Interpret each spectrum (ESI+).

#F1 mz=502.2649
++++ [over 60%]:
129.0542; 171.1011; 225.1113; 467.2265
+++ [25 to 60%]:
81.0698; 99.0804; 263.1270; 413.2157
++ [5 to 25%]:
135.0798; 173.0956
Ion C24H40NO10+, likely [M+NH4]+ of C24H36O10; structure open. Confidence 0.95. Elutes at 0.6 min.
Annotated peaks: 467.2265 C24H35O9+ (H2O + NH3 lost); 263.1270 C15H19O4+; 225.1113 C12H17O4+; 173.0956 C12H13O+; 171.1011 C9H15O3+; 135.0798 C9H11O+; 129.0542 C6H9O3+; 99.0804 C6H11O+; 81.0698 C6H9+

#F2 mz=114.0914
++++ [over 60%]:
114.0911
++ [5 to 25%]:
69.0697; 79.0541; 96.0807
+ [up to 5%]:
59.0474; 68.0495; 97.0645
The ion is C6H12NO+. Confidence 1.00. Elutes at 0.7 min.
Annotated peaks: 114.0911 C6H12NO+ precursor; 97.0645 C6H9O+ (NH3 lost); 96.0807 C6H10N+ (H2O lost); 79.0541 C6H7+ (H2O + NH3 lost); 69.0697 C5H9+ (CH3NO lost); 68.0495 C4H6N+ (C2H6O lost)

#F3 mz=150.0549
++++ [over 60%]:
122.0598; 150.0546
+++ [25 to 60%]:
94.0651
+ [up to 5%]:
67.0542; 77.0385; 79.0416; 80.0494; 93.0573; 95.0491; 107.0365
The ion is C8H8NO2+. Confidence 1.00. Elutes at 0.8 min.
Annotated peaks: 150.0546 C8H8NO2+ precursor; 122.0598 C7H8NO+ (CO lost); 94.0651 C6H8N+ (C2O2 lost)

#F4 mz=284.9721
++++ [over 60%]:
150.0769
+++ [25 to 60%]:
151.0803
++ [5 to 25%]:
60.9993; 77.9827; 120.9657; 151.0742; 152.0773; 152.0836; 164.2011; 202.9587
Unknown. Elutes at 0.8 min.

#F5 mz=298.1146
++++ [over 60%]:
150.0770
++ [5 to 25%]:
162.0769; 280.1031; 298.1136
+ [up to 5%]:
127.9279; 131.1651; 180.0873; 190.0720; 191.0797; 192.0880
The ion is C11H16N5O5+. Confidence 0.99. Elutes at 0.9 min.

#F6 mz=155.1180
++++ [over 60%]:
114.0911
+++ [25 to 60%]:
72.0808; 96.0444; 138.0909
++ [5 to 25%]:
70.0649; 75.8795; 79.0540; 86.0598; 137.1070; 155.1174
The ion is C8H15N2O+. Confidence 0.99. Elutes at 0.9 min.
Annotated peaks: 155.1174 C8H15N2O+ precursor; 138.0909 C8H12NO+ (NH3 lost); 137.1070 C8H13N2+ (H2O lost); 114.0911 C6H12NO+ (C2H3N lost); 96.0444 C5H6NO+ (C3H9N lost); 86.0598 C4H8NO+ (C4H7N lost); 79.0540 C6H7+ (C2H8N2O lost); 72.0808 C4H10N+ (C4H5NO lost); 70.0649 C4H8N+ (C4H7NO lost)

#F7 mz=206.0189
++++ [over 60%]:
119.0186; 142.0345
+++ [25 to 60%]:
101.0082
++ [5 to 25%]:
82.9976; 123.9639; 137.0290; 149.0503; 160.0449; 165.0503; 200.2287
Unknown. Elutes at 1.3 min.

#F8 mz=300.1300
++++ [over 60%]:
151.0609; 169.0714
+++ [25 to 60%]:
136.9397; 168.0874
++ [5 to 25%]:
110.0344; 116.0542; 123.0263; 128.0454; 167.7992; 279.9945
Ion C11H18N5O5+, likely [M+H]+ of C11H17N5O5; structure open. Class: Purine nucleosides. Confidence 0.97. Elutes at 1.3 min.
Structure candidates for C11H17N5O5 [M+H]+, most likely first: CN1c2c(ncn2C2OC(CO)C(O)C2O)C(=O)NC1N 10%; CC1(N)N=C2C(=NCN2C2OC(CO)C(O)C2O)C(=O)N1 7%; something else 83%
Annotated peaks: 169.0714 C6H9N4O2+; 168.0874 C6H10N5O+; 128.0454 C4H6N3O2+; 110.0344 C4H4N3O+

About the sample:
Acquired on: Thermo Fusion
Run type: standard
Material: metabolite standards
Method: positive ion mode
Data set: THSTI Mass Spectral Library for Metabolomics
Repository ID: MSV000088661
